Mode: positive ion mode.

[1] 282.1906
{73.0286, 27} [C3H5O2+] {89.0597, 12} [C4H9O2+] {115.0752, 100} [C6H11O2+] {133.0858, 6} {159.1015, 12} {247.1537, 4} [C12H23O5+ loss of H2O + NH3]
Interpretation: C12H28NO6+; most likely C12H24O6 as [M+NH4]+. No structure assigned. Retention 1.8 min.
Structure candidates for C12H24O6 [M+NH4]+, most likely first: 2-[2-[2-(2-hydroxyethoxy)ethoxy]ethoxy]ethyl butanoate, CCCC(=O)OCCOCCOCCOCCO (0.26); CC(=O)CCOCCOCCOCCOCCO (0.13); CC(C)C(=O)OCCOCCOCCOCCO (0.13); none of these (0.48)

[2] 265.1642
{71.0494, 3} {73.0286, 43} [C3H5O2+] {89.0597, 11} [C4H9O2+] {115.0754, 100} [C6H11O2+] {133.0859, 4} {159.1016, 5} [C8H15O3+]
Interpretation: Composition C12H25O6+; not identified further. Retention 1.8 min.

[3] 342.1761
{59.0496, 6} [C3H7O+] {73.0286, 29} [C3H5O2+] {87.0441, 100} [C4H7O2+] {89.0597, 39} [C4H9O2+] {103.0389, 20} [C4H7O3+] {103.0752, 4} {113.0596, 5} [C6H9O2+] {115.0753, 11} [C6H11O2+] {117.0545, 17} [C5H9O3+] {131.0338, 8} [C5H7O4+] {131.0702, 11} [C6H11O3+] {133.0858, 25} {175.0965, 26} [C8H15O4+] {177.1121, 4} [C8H17O4+] {239.1488, 4} {263.1486, 6} [C12H23O6+ loss of CH5NO3] {297.1539, 6} [C12H25O8+ loss of CH3NO] {305.1259, 3}
Interpretation: Best ion formula, uncertain: C13H28NO9+. Retention 1.8 min.

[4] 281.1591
{69.0702, 20} [C5H9+] {71.0494, 7} [C4H7O+] {73.0286, 50} [C3H5O2+] {81.0700, 31} [C6H9+] {83.0856, 8} [C6H11+] {87.0441, 54} [C4H7O2+] {89.0597, 28} [C4H9O2+] {99.0440, 100} [C5H7O2+] {99.0804, 49} [C6H11O+] {103.0389, 82} [C4H7O3+] {115.0753, 7} [C6H11O2+] {117.0546, 15} [C5H9O3+] {131.0702, 11} [C6H11O3+] {131.1067, 6} [C7H15O2+] {133.0859, 12} {139.0753, 9} [C8H11O2+] {143.1066, 34} [C8H15O2+] {161.0809, 8} [C7H13O4+]
Interpretation: C12H25O7+; most likely C12H24O7 as [M+H]+. No structure assigned. Retention 1.9 min.

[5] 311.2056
{57.0339, 3} {69.0702, 5} [C5H9+] {73.0286, 7} [C3H5O2+] {81.0700, 9} [C6H9+] {87.0441, 13} [C4H7O2+] {89.0597, 100} [C4H9O2+] {99.0440, 5} [C5H7O2+] {99.0804, 37} [C6H11O+] {115.0753, 9} [C6H11O2+] {117.0545, 4} {117.0911, 4} [C6H13O2+] {131.0703, 3} {133.0859, 36} {177.1121, 13} [C8H17O4+] {195.1227, 14} [C8H19O5+] {311.2057, 11} [C14H31O7+ precursor]
Interpretation: C14H31O7+; most likely C14H30O7 as [M+H]+. No structure assigned. Likely class: Organooxygen compounds. Retention 1.9 min.
Structure candidates for C14H30O7 [M+H]+, most likely first: CCC(CO)(CO)COCCOCCOCCOCCO (0.49); none of these (0.51)

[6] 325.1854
{73.0286, 10} [C3H5O2+] {85.0285, 14} [C4H5O2+] {85.0648, 7} [C5H9O+] {87.0441, 23} [C4H7O2+] {89.0597, 39} [C4H9O2+] {99.0440, 14} [C5H7O2+] {99.0804, 16} [C6H11O+] {103.0389, 39} [C4H7O3+] {115.0753, 12} [C6H11O2+] {127.0389, 12} [C6H7O3+] {127.0753, 100} [C7H11O2+] {129.0909, 9} [C7H13O2+] {133.0858, 23} {151.0965, 9} [C6H15O4+] {157.0860, 18} [C8H13O3+] {163.0964, 9} [C7H15O4+] {263.1483, 8} [C12H23O6+ loss of C2H6O2] {289.1638, 7} [C14H25O6+ loss of 2 H2O]
Interpretation: C14H29O8+; most likely C14H28O8 as [M+H]+. No structure assigned. Retention 1.9 min.
Structure candidates for C14H28O8 [M+H]+, most likely first: formylmethyl hexaethylene glycol, O=CCOCCOCCOCCOCCOCCOCCO (0.10); none of these (0.90)

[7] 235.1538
{57.0704, 18} [C4H9+] {73.0287, 8} [C3H5O2+] {81.0336, 8} [C5H5O+] {85.0649, 13} [C5H9O+] {87.0441, 8} [C4H7O2+] {89.0597, 36} [C4H9O2+] {109.0284, 17} [C6H5O2+] {129.0910, 100} [C7H13O2+] {130.0944, 4} {133.0859, 26} {151.0966, 13} [C6H15O4+ loss of C5H8O]
Interpretation: C11H23O5+; most likely C11H22O5 as [M+H]+. No structure assigned. Likely class: Organooxygen compounds. Retention 1.9 min.
Structure candidates for C11H22O5 [M+H]+, most likely first: CC(C)CC(=O)OCCOCCOCCO (in silico) (0.05); 2-[2-(2-hydroxyethoxy)ethoxy]ethyl 2-methylbutanoate, CCC(C)C(=O)OCCOCCOCCO (0.05); 2-[2-(2-hydroxyethoxy)ethoxy]ethyl pentanoate, CCCCC(=O)OCCOCCOCCO (0.03); none of these (0.87)

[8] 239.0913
{89.0597, 15} [C4H9O2+] {121.0283, 14} [C7H5O2+] {121.0647, 5} [C8H9O+] {131.0491, 4} [C9H7O+] {133.0859, 6} {149.0597, 15} [C9H9O2+ loss of C3H6O3] {165.0545, 3} {177.0546, 69} [C10H9O3+ loss of C2H6O2] {178.0580, 3} {221.0809, 100} [C12H13O4+ loss of H2O] {222.0843, 5}
Interpretation: C12H15O5+; most likely C12H14O5 as [M+H]+. No structure assigned. Retention 2.0 min.

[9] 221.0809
{73.0287, 9} [C3H5O2+] {87.0442, 4} [C4H7O2+] {89.0598, 4} [C4H9O2+] {115.0754, 10} {121.0284, 27} [C7H5O2+] {131.0492, 8} [C9H7O+ loss of C3H6O3] {149.0597, 29} [C9H9O2+ loss of C3H4O2] {162.0913, 4} {165.0546, 6} [C9H9O3+ loss of C3H4O] {177.0546, 100} [C10H9O3+ loss of C2H4O] {178.0588, 4} {193.0857, 4} {221.0810, 78} [C12H13O4+ precursor]
Interpretation: Composition C12H13O4+; not identified further. May be an in-source fragment of scan 8. Retention 2.0 min.

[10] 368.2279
{73.0286, 9} [C3H5O2+] {83.0493, 7} [C5H7O+] {85.0649, 5} [C5H9O+] {87.0441, 13} [C4H7O2+] {89.0597, 48} [C4H9O2+] {103.0390, 11} [C4H7O3+] {115.0754, 15} [C6H11O2+] {117.0546, 10} [C5H9O3+] {127.0753, 100} [C7H11O2+] {129.0909, 5} [C7H13O2+] {133.0859, 26} {151.0965, 8} [C6H15O4+] {157.0860, 15} [C8H13O3+] {173.0808, 5} [C8H13O4+] {175.0965, 7} [C8H15O4+] {195.1227, 22} [C8H19O5+] {219.1229, 8} [C10H19O5+] {368.2273, 4} [C16H34NO8+ precursor]
Interpretation: Best ion formula, uncertain: C16H34NO8+. This ion alone may not settle the call. Retention 2.0 min.

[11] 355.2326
{57.0339, 3} {59.0495, 4} [C3H7O+] {69.0702, 5} [C5H9+] {73.0287, 13} [C3H5O2+] {81.0701, 9} [C6H9+] {87.0442, 21} [C4H7O2+] {89.0598, 100} [C4H9O2+] {99.0440, 53} [C5H7O2+] {99.0804, 38} [C6H11O+] {115.0754, 12} [C6H11O2+] {117.0546, 21} [C5H9O3+] {131.0704, 5} [C6H11O3+] {133.0859, 60} {143.1065, 5} [C8H15O2+] {177.1123, 7} [C8H17O4+] {239.1489, 9} [C10H23O6+] {311.2048, 4} {355.2326, 7} [C16H35O8+ precursor]
Interpretation: C16H35O8+; most likely C16H34O8 as [M+H]+. No structure assigned. Retention 2.0 min.

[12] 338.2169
{73.0287, 11} [C3H5O2+] {81.0700, 9} [C6H9+] {83.0493, 30} [C5H7O+] {87.0441, 16} [C4H7O2+] {89.0597, 48} [C4H9O2+] {99.0440, 100} [C5H7O2+] {99.0804, 13} [C6H11O+] {100.0473, 5} {103.0390, 23} [C4H7O3+] {117.0546, 14} [C5H9O3+] {127.0753, 38} [C7H11O2+] {133.0859, 24} {143.1066, 8} [C8H15O2+] {145.0859, 13} [C7H13O3+] {171.1016, 9} [C9H15O3+] {177.1124, 5} [C8H17O4+] {293.1595, 6} [C13H25O7+ loss of C2H7N] {338.2176, 5} [C15H32NO7+ precursor]
Interpretation: C15H32NO7+; most likely C15H28O7 as [M+NH4]+. No structure assigned. Retention 2.1 min.
Structure candidates for C15H28O7 [M+NH4]+, most likely first: C#CCOCCOCCOCCOCCOCCOCCO (0.26); 1,4,7,10,13,16-hexaoxacyclohenicosan-17-one, O=C1CCCCOCCOCCOCCOCCOCCO1 (0.04); none of these (0.70)

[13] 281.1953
{59.0495, 4} [C3H7O+] {69.0702, 25} {73.0287, 15} {81.0699, 3} {87.0441, 15} [C4H7O2+] {87.0806, 7} [C5H11O+] {89.0597, 100} [C4H9O2+] {99.0804, 3} {103.0753, 3} [C5H11O2+] {107.0704, 8} [C4H11O3+] {115.0753, 7} {123.1168, 3} {133.0859, 34} {151.0966, 6} [C6H15O4+] {177.1122, 8} [C8H17O4+] {195.1230, 11} [C8H19O5+ loss of C5H10O] {202.1073, 3} {281.1955, 12} [C13H29O6+ precursor]
Interpretation: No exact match. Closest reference: Tetraethyleneglycol monobutyl ether, CCCCOCCOCCOCCOCCO ([M+H]+ 251.1853), shifted by +30.0106 (+CH2O). Likely C13H28O6, observed as [M+H]+. The formula is firmer than the structure. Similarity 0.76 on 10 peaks. Retention 2.1 min.

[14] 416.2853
{59.0495, 4} {69.0702, 4} {73.0287, 5} [C3H5O2+] {81.0700, 6} [C6H9+] {87.0441, 12} [C4H7O2+] {89.0597, 100} [C4H9O2+] {99.0804, 32} [C6H11O+] {117.0546, 15} [C5H9O3+] {117.0911, 3} {133.0859, 56} {143.1067, 4} {177.1122, 15} [C8H17O4+] {283.1746, 8} [C12H27O7+] {399.2593, 28} [C18H39O9+ loss of NH3]
Interpretation: C18H42NO9+; most likely C18H38O9 as [M+NH4]+. No structure assigned. Retention 2.1 min.

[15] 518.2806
{55.0183, 3} {59.0496, 5} [C3H7O+] {73.0286, 15} [C3H5O2+] {87.0441, 7} [C4H7O2+] {89.0597, 17} [C4H9O2+] {99.0440, 100} [C5H7O2+] {103.0389, 17} [C4H7O3+] {103.0753, 6} [C5H11O2+] {117.0546, 16} [C5H9O3+] {133.0859, 10} {161.0809, 8} [C7H13O4+] {205.1071, 4} [C9H17O5+]
Interpretation: C21H44NO13+; most likely C21H40O13 as [M+NH4]+. No structure assigned. Likely class: Carboxylic acids and derivatives. Retention 2.1 min.

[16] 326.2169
{59.0496, 20} [C3H7O+] {73.0286, 16} [C3H5O2+] {77.0599, 13} [C3H9O2+] {85.0285, 10} [C4H5O2+] {85.0649, 11} [C5H9O+] {87.0441, 80} [C4H7O2+] {89.0597, 100} [C4H9O2+] {99.0440, 38} [C5H7O2+] {103.0754, 15} [C5H11O2+] {115.0753, 8} [C6H11O2+] {127.0389, 8} [C6H7O3+] {127.0752, 8} [C7H11O2+] {131.0703, 8} [C6H11O3+] {133.0859, 58} {163.0965, 80} [C7H15O4+] {173.1170, 11} [C9H17O3+] {177.1122, 10} [C8H17O4+] {291.1791, 7} [C14H27O6+ loss of H2O + NH3]
Interpretation: C14H32NO7+; most likely C14H28O7 as [M+NH4]+. No structure assigned. Retention 2.1 min.

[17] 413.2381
{69.0701, 6} [C5H9+] {73.0286, 17} [C3H5O2+] {85.0649, 6} [C5H9O+] {87.0441, 22} [C4H7O2+] {89.0597, 61} [C4H9O2+] {99.0440, 31} [C5H7O2+] {99.0804, 8} [C6H11O+] {103.0389, 17} [C4H7O3+] {115.0753, 28} [C6H11O2+] {117.0546, 6} [C5H9O3+] {127.0753, 100} [C7H11O2+] {129.0909, 7} [C7H13O2+] {133.0858, 40} {157.0860, 25} [C8H13O3+] {175.0964, 6} [C8H15O4+] {177.1121, 8} [C8H17O4+] {201.1120, 8} [C10H17O4+] {263.1485, 9} [C12H23O6+]
Interpretation: C18H37O10+; most likely C18H36O10 as [M+H]+. No structure assigned. Retention 2.1 min.

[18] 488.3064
{73.0286, 57} [C3H5O2+] {87.0441, 16} [C4H7O2+] {89.0597, 100} [C4H9O2+] {99.0440, 90} [C5H7O2+] {103.0389, 21} [C4H7O3+] {117.0546, 15} [C5H9O3+] {127.0754, 17} [C7H11O2+] {131.0701, 5} [C6H11O3+] {133.0859, 74} {141.0545, 25} [C7H9O3+] {143.0702, 6} [C7H11O3+] {161.0809, 5} [C7H13O4+] {175.0966, 7} [C8H15O4+] {177.1122, 22} [C8H17O4+] {189.0757, 6} [C8H13O5+] {205.1069, 6} [C9H17O5+] {415.2535, 10} [C18H39O10+ loss of C3H7NO] {488.3075, 8} [C21H46NO11+ precursor]
Interpretation: C21H46NO11+; most likely C21H42O11 as [M+NH4]+. No structure assigned. Retention 2.1 min.
Structure candidates for C21H42O11 [M+NH4]+, most likely first: OCCOCCOCCOCCOCCOCCOCCOCCOCCOCC1CO1 (0.13); CCOC(=O)CCOCCOCCOCCOCCOCCOCCOCCOCCO (0.10); none of these (0.77)

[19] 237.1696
{69.0701, 9} [C5H9+] {73.0650, 3} {87.0805, 20} [C5H11O+] {89.0597, 100} [C4H9O2+] {131.1066, 16} [C7H15O2+] {133.0859, 20} {177.1122, 3} {195.1226, 4} {237.1696, 7} [C11H25O5+ precursor]
Interpretation: Composition C11H25O5+; not identified further. Likely class: Organooxygen compounds. Retention 2.1 min.

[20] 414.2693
{73.0286, 27} [C3H5O2+] {87.0440, 6} [C4H7O2+] {89.0596, 37} [C4H9O2+] {99.0439, 6} [C5H7O2+] {115.0752, 100} [C6H11O2+] {133.0858, 21} {159.1015, 7} [C8H15O3+] {177.1120, 5} [C8H17O4+]
Interpretation: C18H40NO9+; most likely C18H36O9 as [M+NH4]+. No structure assigned. Likely class: Organooxygen compounds. Retention 2.1 min.
Structure candidates for C18H36O9 [M+NH4]+, most likely first: C=COCCOCCOCCOCCOCCOCCOCCOCCO (0.46); CCCC(=O)OCCOCCOCCOCCOCCOCCOCCO (0.05); 1,4,7,10,13,16,19,22,25-nonaoxacycloheptacosane, C1COCCOCCOCCOCCOCCOCCOCCOCCO1 (0.03); none of these (0.46)

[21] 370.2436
{73.0287, 12} [C3H5O2+] {85.0649, 5} [C5H9O+] {87.0441, 20} [C4H7O2+] {89.0597, 95} [C4H9O2+] {99.0440, 10} [C5H7O2+] {103.0752, 3} {127.0754, 11} [C7H11O2+] {131.0703, 11} [C6H11O3+] {133.0859, 100} {175.0963, 6} [C8H15O4+] {177.1122, 12} [C8H17O4+] {207.1227, 5} [C9H19O5+] {221.1386, 10} [C10H21O5+] {239.1488, 23} [C10H23O6+] {251.1487, 6} [C11H23O6+] {305.1951, 6} [C15H29O6+ loss of CH7NO2] {325.2220, 5} [C15H33O7+ loss of CH3NO]
Interpretation: C16H36NO8+; most likely C16H32O8 as [M+NH4]+. No structure assigned. Retention 2.2 min.

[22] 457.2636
{69.0701, 6} [C5H9+] {73.0286, 24} [C3H5O2+] {85.0649, 8} [C5H9O+] {87.0441, 25} [C4H7O2+] {89.0597, 79} [C4H9O2+] {99.0440, 63} [C5H7O2+] {99.0804, 7} [C6H11O+] {103.0389, 16} [C4H7O3+] {115.0753, 11} [C6H11O2+] {117.0546, 10} [C5H9O3+] {127.0753, 100} [C7H11O2+] {129.0910, 8} [C7H13O2+] {133.0859, 51} {157.0860, 30} [C8H13O3+] {177.1122, 9} [C8H17O4+] {195.1226, 10} [C8H19O5+] {201.1121, 12} [C10H17O4+] {263.1487, 7} [C12H23O6+]
Interpretation: C20H41O11+; most likely C20H40O11 as [M+H]+. No structure assigned. Retention 2.2 min.

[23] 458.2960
{73.0286, 34} [C3H5O2+] {87.0441, 10} [C4H7O2+] {89.0597, 52} [C4H9O2+] {99.0440, 17} [C5H7O2+] {99.0803, 3} {103.0389, 5} [C4H7O3+] {115.0752, 100} [C6H11O2+] {127.0752, 5} [C7H11O2+] {133.0858, 30} {159.1015, 7} [C8H15O3+] {177.1120, 7} [C8H17O4+]
Interpretation: C20H44NO10+; most likely C20H40O10 as [M+NH4]+. No structure assigned. Retention 2.2 min.
Structure candidates for C20H40O10 [M+NH4]+, most likely first: C=COCCOCCOCCOCCOCCOCCOCCOCCOCCO (in silico) (0.08); CCCOC(=O)CCOCCOCCOCCOCCOCCOCCOCCO (in silico) (0.05); none of these (0.87)

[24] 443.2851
{69.0702, 4} {73.0286, 5} [C3H5O2+] {81.0700, 10} [C6H9+] {87.0441, 14} [C4H7O2+] {89.0597, 100} [C4H9O2+] {99.0804, 37} [C6H11O+] {107.0703, 3} {133.0859, 60} {143.1067, 7} [C8H15O2+] {151.0965, 4} {177.1122, 10} [C8H17O4+] {187.1329, 5} [C10H19O3+] {195.1228, 5} [C8H19O5+] {239.1488, 4} {443.2851, 4} [C20H43O10+ precursor]
Interpretation: C20H43O10+; most likely C20H42O10 as [M+H]+. No structure assigned. Retention 2.2 min.
Structure candidates for C20H42O10 [M+H]+, most likely first: CCC(CO)(COCCOCCOCCO)COCCOCCOCCOCCO (in silico) (0.08); CCC(COCCOCCO)(COCCOCCO)COCCOCCOCCO (0.07); CCC(O)COCCOCCOCCOCCOCCOCCOCCOCCO (0.04); OCCOCCOCCOCCOCCCCC(O)COCCOCCOCCO (in silico) (0.03); none of these (0.78)

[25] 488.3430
{73.0287, 19} [C3H5O2+] {81.0700, 9} [C6H9+] {87.0441, 18} [C4H7O2+] {89.0597, 100} [C4H9O2+] {99.0440, 81} [C5H7O2+] {99.0804, 36} [C6H11O+] {117.0546, 13} [C5H9O3+] {127.0753, 5} [C7H11O2+] {131.0703, 4} [C6H11O3+] {133.0859, 72} {143.1066, 9} [C8H15O2+] {151.0965, 5} [C6H15O4+] {161.0808, 4} [C7H13O4+] {177.1122, 14} [C8H17O4+] {187.1328, 7} [C10H19O3+] {195.1227, 6} [C8H19O5+] {239.1488, 6} [C10H23O6+] {443.2852, 25} [C20H43O10+ loss of C2H7N]
Interpretation: C22H50NO10+; most likely C22H46O10 as [M+NH4]+. No structure assigned. Likely class: Organooxygen compounds. Retention 2.2 min.

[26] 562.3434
{69.0701, 6} [C5H9+] {73.0286, 12} [C3H5O2+] {85.0648, 4} [C5H9O+] {87.0441, 12} [C4H7O2+] {89.0597, 75} [C4H9O2+] {99.0440, 4} {103.0389, 6} [C4H7O3+] {113.0596, 4} {127.0753, 100} [C7H11O2+] {128.0786, 3} {133.0858, 51} {157.0860, 30} [C8H13O3+] {175.0964, 4} {177.1121, 12} [C8H17O4+] {201.1120, 13} [C10H17O4+] {219.1226, 4} {327.2008, 4} [C14H31O8+] {527.3063, 5} [C24H47O12+ loss of H2O + NH3]
Interpretation: C24H52NO13+; most likely C24H48O13 as [M+NH4]+. No structure assigned. Retention 2.3 min.

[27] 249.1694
{55.0547, 10} [C4H7+] {71.0858, 14} [C5H11+] {73.0286, 16} [C3H5O2+] {81.0700, 8} [C6H9+] {87.0441, 28} [C4H7O2+] {89.0597, 97} [C4H9O2+] {99.0439, 6} [C5H7O2+] {99.0804, 8} [C6H11O+] {107.0702, 8} [C4H11O3+] {131.0703, 11} [C6H11O3+] {133.0859, 50} {143.1066, 100} [C8H15O2+] {151.0964, 22} [C6H15O4+ loss of C6H10O] {175.0802, 4} {177.1122, 4} [C8H17O4+ loss of C4H8O] {195.1226, 24} [C8H19O5+ loss of C4H6] {197.0932, 6} {219.1064, 9}
Interpretation: C12H25O5+; most likely C12H24O5 as [M+H]+. No structure assigned. Retention 2.3 min.
Structure candidates for C12H24O5 [M+H]+, most likely first: 2-[2-[2-(2-but-1-enoxyethoxy)ethoxy]ethoxy]ethanol, CCC=COCCOCCOCCOCCO (0.18); CC(C)=COCCOCCOCCOCCO (in silico) (0.03); none of these (0.79)

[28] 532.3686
{69.0702, 4} {73.0286, 19} [C3H5O2+] {81.0700, 8} [C6H9+] {87.0441, 15} [C4H7O2+] {89.0597, 100} [C4H9O2+] {99.0440, 77} [C5H7O2+] {99.0804, 32} [C6H11O+] {107.0702, 3} {117.0546, 9} [C5H9O3+] {127.0753, 5} [C7H11O2+] {131.0703, 4} {133.0859, 54} {143.1066, 8} [C8H15O2+] {177.1121, 15} [C8H17O4+] {187.1327, 7} [C10H19O3+] {195.1226, 3} {283.1746, 5} [C12H27O7+] {487.3112, 14} [C22H47O11+ loss of C2H7N]
Interpretation: C24H54NO11+; most likely C24H50O11 as [M+NH4]+. No structure assigned. Retention 2.3 min.
Structure candidates for C24H50O11 [M+NH4]+, most likely first: CCCCOCCOCCOCCOCCOCCOCCOCCOCCOCCOCCO (0.10); CC(C)CC(O)COCCOCCOCCOCCOCCOCCOCCOCCOCCO (0.04); none of these (0.86)

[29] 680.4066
{55.0183, 5} [C3H3O+] {73.0287, 10} [C3H5O2+] {87.0441, 6} [C4H7O2+] {89.0597, 27} [C4H9O2+] {99.0440, 100} [C5H7O2+] {117.0546, 13} [C5H9O3+] {133.0859, 17} {161.0809, 6} [C7H13O4+] {177.1124, 5} [C8H17O4+]
Interpretation: C29H62NO16+; most likely C29H58O16 as [M+NH4]+. No structure assigned. Likely class: Carboxylic acids and derivatives. Retention 2.3 min.
Structure candidates for C29H58O16 [M+NH4]+, most likely first: O=C(O)CCOCCOCCOCCOCCOCCOCCOCCOCCOCCOCCOCCOCCOCCO (0.23); O=C(CCOCCOCCOCCOCCOCCOCCOCCO)OCCOCCOCCOCCOCCOCCO (in silico) (0.04); COC(=O)COCCOCCOCCOCCOCCOCCOCCOCCOCCOCCOCCOCCOCCO (0.04); O=C(CCOCCOCCOCCOCCOCCOCCOCCOCCOCCOCCOCCOCCO)OCCO (in silico) (0.03); none of these (0.66)

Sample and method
Source given for the study: environmental samples
Mass spectrometer: Q Exactive
Preparation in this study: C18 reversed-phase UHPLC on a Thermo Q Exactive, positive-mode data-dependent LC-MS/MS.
Study design: Untargeted LC-MS/MS metabolomics of environmental samples from the Earth Microbiome Project 500 (EMP500) sample set. The runs are samples spread over plates, plus blanks, washes and standard mixes.
Method: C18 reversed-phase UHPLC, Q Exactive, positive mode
Project: EMP 500 Metabolomics
Keywords: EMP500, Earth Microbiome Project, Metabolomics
